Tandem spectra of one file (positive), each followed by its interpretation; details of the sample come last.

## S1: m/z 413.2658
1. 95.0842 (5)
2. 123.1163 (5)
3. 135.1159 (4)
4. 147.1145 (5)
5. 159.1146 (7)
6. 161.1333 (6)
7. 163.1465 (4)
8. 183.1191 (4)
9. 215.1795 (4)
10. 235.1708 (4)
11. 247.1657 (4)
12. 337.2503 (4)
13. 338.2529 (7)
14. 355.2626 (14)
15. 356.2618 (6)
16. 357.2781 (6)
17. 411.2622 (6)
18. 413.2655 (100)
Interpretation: Fragment formulas: 355.2626 C24H35O2+, 123.1163 C9H15+. The ion is C24H38NaO4+. Possibly formed in the source. It comes off at 8.4 min.

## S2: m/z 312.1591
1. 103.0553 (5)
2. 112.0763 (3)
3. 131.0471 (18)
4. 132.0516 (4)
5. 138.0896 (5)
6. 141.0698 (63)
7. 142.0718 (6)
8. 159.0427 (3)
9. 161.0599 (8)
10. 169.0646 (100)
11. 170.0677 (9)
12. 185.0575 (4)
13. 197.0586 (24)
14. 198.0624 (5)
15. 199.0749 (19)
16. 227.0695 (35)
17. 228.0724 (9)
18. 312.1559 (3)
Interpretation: Main product ions: 227.0695 C14H11O3+, 169.0646 C12H9O+, 141.0698 C11H9+. The ion is C19H22NO3+. Likely class: Benzodioxoles. It comes off at 8.4 min.

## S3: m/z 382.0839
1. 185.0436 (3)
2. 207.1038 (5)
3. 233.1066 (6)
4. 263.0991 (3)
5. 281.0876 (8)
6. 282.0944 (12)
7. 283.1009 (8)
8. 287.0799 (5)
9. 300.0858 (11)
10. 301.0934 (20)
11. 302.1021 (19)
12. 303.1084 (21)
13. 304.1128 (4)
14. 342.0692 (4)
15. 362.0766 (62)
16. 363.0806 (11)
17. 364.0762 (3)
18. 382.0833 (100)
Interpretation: Assigned ions: 362.0766 C17H14F2N3O2S+, 303.1084 C17H14F3N2+, 301.0934 C17H12F3N2+, 281.0876 C17H11F2N2+, 233.1066 C16H13N2+. Putatively celecoxib (C17H14F3N3O2S, [M+H]+): c1c(C(F)(F)F)nn(-c2ccc(S(N)(=O)=O)cc2)c1-c1ccc(C)cc1. It comes off at 8.6 min.

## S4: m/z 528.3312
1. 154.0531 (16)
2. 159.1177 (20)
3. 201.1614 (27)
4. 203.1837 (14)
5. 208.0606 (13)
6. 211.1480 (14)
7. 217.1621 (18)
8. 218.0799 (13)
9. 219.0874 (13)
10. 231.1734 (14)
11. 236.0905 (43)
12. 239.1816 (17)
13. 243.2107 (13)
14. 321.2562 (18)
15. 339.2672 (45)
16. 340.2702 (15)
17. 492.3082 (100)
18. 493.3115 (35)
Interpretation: Fragment formulas: 492.3082 C31H42NO4+, 339.2672 C24H35O+, 236.0905 C12H14NO4+. Likely formula C31H45NO6 ([M+H]+, ion C31H46NO6+). Likely class: Steroids and steroid derivatives. It comes off at 8.7 min.
Structure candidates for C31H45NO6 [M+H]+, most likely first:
  CC(CCC(=O)Nc1ccc(O)c(C(=O)O)c1)C1CCC2C3CCC4CC(O)CCC4(C)C3CC(O)C12C (in silico) (18%)
  CC(CCC(=O)Nc1ccc(O)c(C(=O)O)c1)C1CCC2C3C(O)CC4CC(O)CCC4(C)C3CCC12C (6%)
  something else (76%)

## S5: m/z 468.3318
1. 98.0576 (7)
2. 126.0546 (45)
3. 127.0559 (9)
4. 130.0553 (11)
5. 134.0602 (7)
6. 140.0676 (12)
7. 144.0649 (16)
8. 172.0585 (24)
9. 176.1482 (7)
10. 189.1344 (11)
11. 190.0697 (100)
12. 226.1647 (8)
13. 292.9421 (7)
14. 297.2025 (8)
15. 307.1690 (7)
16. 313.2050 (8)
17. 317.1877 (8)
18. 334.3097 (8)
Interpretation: Main product ions: 334.3097 C22H40NO+, 190.0697 C7H12NO5+, 144.0649 C6H10NO3+, 134.0602 C8H8NO+, 126.0546 C6H8NO2+. The ion is C26H46NO6+. It comes off at 8.9 min.

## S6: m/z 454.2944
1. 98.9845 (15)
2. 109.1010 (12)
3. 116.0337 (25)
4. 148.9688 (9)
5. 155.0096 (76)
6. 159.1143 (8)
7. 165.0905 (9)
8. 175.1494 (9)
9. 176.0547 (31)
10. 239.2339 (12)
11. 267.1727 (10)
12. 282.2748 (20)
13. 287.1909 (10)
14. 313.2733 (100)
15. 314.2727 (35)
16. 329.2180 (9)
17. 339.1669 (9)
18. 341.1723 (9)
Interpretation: Peaks explained: 313.2733 C19H37O3+, 155.0096 C3H8O5P+, 116.0337 C4H6NO3+. Lipid: LPE 16:0 (C21H44NO7P, [M+H]+). It comes off at 9.1 min.

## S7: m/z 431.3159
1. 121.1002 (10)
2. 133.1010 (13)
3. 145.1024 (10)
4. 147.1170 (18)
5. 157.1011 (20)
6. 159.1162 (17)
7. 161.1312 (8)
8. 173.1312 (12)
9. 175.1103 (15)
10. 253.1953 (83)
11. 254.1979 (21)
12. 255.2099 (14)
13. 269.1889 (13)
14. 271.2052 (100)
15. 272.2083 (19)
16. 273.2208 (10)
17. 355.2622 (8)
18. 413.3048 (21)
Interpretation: Main product ions: 271.2052 C19H27O+, 253.1953 C19H25+. The ion is C27H43O4+. Likely class: Steroids and steroid derivatives. It comes off at 9.4 min.

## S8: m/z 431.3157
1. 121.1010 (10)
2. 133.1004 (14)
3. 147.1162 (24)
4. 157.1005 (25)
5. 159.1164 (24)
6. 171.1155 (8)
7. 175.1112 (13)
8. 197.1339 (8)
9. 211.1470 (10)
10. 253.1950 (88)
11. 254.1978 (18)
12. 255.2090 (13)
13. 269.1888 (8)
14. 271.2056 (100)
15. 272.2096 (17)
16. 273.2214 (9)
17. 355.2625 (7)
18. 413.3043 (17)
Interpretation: Assigned ions: 271.2056 C19H27O+, 253.1950 C19H25+. The ion is C27H43O4+. It comes off at 9.4 min.

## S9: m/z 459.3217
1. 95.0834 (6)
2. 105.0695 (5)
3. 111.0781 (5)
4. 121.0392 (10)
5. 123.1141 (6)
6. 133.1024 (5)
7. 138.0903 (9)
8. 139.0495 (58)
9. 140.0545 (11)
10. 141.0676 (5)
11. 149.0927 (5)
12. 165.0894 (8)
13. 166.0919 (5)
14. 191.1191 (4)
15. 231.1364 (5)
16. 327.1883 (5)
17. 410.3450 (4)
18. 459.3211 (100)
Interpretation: Assigned ions: 139.0495 C6H7N2O2+, 138.0903 C8H12NO+, 121.0392 C6H5N2O+. The ion is C27H43N2O4+. It comes off at 9.5 min.
Structure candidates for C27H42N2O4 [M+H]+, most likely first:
  COCC12CCC(C)(O)CC1CCC1C3CCC(C(=O)Cn4cc(OC)cn4)C3(C)CCC12 (20%)
  COCC1(O)CCC2(C)C(CCC3C2CCC2(C)C(C(=O)Cn4cc(OC)cn4)CCC32)C1 (7%)
  something else (73%)

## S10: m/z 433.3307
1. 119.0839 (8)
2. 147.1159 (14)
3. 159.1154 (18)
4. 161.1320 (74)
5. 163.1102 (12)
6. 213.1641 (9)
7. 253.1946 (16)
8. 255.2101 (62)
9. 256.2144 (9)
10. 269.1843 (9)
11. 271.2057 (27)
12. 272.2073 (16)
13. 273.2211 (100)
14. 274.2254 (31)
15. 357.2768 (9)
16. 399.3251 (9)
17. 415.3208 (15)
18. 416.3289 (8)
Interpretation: Assigned ions: 273.2211 C19H29O+, 255.2101 C19H27+, 161.1320 C12H17+. Likely formula C27H44O4 ([M+H]+, ion C27H45O4+). It comes off at 9.7 min.

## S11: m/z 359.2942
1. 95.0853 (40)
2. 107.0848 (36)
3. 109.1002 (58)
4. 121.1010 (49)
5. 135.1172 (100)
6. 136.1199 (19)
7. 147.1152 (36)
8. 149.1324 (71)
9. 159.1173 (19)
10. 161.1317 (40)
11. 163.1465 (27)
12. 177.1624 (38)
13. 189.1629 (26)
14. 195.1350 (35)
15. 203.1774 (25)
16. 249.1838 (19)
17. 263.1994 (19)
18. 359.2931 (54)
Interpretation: Main product ions: 161.1317 C12H17+, 149.1324 C11H17+, 135.1172 C10H15+, 121.1010 C9H13+, 109.1002 C8H13+, 95.0853 C7H11+. The ion is C24H39O2+. Likely class: Steroids and steroid derivatives. It comes off at 9.7 min.

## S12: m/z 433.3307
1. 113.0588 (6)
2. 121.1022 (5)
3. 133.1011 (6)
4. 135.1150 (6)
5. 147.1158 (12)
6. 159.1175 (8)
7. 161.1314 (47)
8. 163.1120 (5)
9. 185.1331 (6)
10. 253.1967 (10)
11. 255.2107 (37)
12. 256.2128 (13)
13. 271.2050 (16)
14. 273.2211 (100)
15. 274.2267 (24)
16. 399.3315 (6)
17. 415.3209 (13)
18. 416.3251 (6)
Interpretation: Likely formula C27H44O4 ([M+H]+, ion C27H45O4+). It comes off at 9.7 min.

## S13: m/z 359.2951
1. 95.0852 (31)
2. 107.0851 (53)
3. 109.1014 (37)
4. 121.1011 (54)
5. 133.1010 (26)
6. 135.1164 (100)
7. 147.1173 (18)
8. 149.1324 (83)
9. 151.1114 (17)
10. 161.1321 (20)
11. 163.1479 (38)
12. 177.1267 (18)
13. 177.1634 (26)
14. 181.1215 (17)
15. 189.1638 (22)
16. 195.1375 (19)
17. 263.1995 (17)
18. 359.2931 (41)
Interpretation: Fragment formulas: 149.1324 C11H17+, 135.1164 C10H15+. The ion is C24H39O2+. It comes off at 9.9 min.

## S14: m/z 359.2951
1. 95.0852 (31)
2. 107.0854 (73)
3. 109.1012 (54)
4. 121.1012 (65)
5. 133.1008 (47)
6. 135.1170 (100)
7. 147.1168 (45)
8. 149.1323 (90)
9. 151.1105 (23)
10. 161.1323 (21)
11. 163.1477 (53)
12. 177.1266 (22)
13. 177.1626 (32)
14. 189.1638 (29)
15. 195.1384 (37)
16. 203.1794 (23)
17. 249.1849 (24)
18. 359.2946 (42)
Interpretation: Assigned ions: 163.1477 C12H19+, 149.1323 C11H17+, 135.1170 C10H15+, 121.1012 C9H13+, 109.1012 C8H13+, 107.0854 C8H11+. The ion is C24H39O2+. It comes off at 9.9 min.

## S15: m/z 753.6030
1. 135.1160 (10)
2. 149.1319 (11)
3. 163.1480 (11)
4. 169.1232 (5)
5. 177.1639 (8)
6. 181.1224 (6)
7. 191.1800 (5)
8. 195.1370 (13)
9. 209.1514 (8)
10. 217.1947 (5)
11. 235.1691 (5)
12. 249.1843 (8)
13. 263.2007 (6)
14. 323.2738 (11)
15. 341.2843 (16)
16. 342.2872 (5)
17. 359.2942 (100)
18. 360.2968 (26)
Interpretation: The ion is C48H81O6+. Likely class: Steroids and steroid derivatives. It comes off at 9.9 min.

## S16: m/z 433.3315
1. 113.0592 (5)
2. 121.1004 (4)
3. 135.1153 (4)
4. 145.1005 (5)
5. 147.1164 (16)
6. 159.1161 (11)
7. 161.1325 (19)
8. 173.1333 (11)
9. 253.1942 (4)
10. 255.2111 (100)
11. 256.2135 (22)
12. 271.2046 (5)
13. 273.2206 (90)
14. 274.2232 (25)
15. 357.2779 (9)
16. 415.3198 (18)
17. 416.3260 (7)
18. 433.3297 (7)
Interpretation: The ion is C27H45O4+. It comes off at 9.9 min.

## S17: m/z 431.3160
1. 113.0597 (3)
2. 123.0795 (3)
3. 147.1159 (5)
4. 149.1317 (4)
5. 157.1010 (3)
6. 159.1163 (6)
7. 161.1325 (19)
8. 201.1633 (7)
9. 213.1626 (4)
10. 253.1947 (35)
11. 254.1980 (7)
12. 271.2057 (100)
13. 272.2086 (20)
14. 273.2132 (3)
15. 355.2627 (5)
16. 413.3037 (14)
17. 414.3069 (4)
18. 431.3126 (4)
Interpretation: Main product ions: 271.2057 C19H27O+, 253.1947 C19H25+. Likely formula C27H42O4 ([M+H]+, ion C27H43O4+). It comes off at 10.2 min.

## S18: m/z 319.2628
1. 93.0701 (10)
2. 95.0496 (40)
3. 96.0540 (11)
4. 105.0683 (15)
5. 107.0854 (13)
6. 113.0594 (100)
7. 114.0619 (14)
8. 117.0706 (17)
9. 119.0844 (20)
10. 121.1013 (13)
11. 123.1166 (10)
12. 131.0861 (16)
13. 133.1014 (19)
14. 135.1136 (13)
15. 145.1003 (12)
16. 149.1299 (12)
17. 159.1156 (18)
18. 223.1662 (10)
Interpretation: Fragments: 119.0844 C9H11+, 113.0594 C6H9O2+, 95.0496 C6H7O+. The ion is C21H35O2+. It comes off at 10.4 min.

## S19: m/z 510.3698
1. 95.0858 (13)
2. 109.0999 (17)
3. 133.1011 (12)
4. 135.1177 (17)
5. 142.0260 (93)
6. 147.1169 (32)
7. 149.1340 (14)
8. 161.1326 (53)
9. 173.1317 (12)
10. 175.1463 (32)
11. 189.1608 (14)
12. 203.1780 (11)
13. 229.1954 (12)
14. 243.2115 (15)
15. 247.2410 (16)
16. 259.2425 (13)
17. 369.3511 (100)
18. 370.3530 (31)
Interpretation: Losses: C2H8NO4P (phosphoethanolamine) to 369.3511. C29H52NO4P, [M+H]+: CC(C)CCCC(C)C1CCC2C3CC=C4CC(OP(=O)(O)OCCN)CCC4(C)C3CCC12C or an isomer (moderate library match). It comes off at 11.0 min.

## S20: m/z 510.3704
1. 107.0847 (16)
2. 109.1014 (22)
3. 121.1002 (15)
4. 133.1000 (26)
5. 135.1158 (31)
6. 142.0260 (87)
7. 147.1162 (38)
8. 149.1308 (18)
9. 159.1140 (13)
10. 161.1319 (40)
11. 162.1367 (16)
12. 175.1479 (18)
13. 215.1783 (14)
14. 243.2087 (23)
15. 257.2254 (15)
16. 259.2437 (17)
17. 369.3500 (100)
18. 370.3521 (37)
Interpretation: Neutral losses: C2H8NO4P (phosphoethanolamine) to 369.3500. [M+H]+ of C29H52NO4P; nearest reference CC(C)CCCC(C)C1CCC2C3CC=C4CC(OP(=O)(O)OCCN)CCC4(C)C3CCC12C, or a close isomer. It comes off at 11.1 min.

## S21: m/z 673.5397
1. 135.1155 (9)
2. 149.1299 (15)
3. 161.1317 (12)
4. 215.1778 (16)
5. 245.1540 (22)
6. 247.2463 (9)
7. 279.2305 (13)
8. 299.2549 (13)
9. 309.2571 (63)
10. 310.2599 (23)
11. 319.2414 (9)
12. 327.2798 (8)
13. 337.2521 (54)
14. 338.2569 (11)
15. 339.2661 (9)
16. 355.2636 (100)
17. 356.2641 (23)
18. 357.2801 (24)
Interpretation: Peaks explained: 355.2636 C24H35O2+, 337.2521 C24H33O+, 309.2571 C23H33+. Likely formula C42H72O6 ([M+H]+, ion C42H73O6+). It comes off at 13.9 min.
Structure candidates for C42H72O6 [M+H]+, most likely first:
  CCCCCCC(O)CCCCCCCCCCC(=O)OC1CCC2(C)C(CCC3C2CC(=O)C2(C)C(C(C)CCC(=O)O)CCC32)C1 (in silico) (9%)
  CCCCCCCCC=CCCCCCCCC(=O)OC1CCC2(C)C(C1)CC(O)C1C2CC(O)C2(C)C(C(C)CCC(=O)O)CCC12 (7%)
  something else (84%)

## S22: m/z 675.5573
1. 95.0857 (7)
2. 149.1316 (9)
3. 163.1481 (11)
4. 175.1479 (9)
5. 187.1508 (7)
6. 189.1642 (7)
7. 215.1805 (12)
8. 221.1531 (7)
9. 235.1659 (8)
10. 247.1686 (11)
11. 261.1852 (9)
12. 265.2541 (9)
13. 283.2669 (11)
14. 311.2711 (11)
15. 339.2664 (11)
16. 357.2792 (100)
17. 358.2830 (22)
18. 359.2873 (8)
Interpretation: Fragment formulas: 357.2792 C24H37O2+, 339.2664 C24H35O+. The ion is C42H75O6+. It comes off at 14.1 min.

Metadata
The study covers: Homo sapiens, Rattus norvegicus
Instrument: maXis
Preparation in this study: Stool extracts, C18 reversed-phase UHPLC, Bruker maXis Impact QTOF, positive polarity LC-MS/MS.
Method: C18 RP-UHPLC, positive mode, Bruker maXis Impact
Material: stool
Dataset: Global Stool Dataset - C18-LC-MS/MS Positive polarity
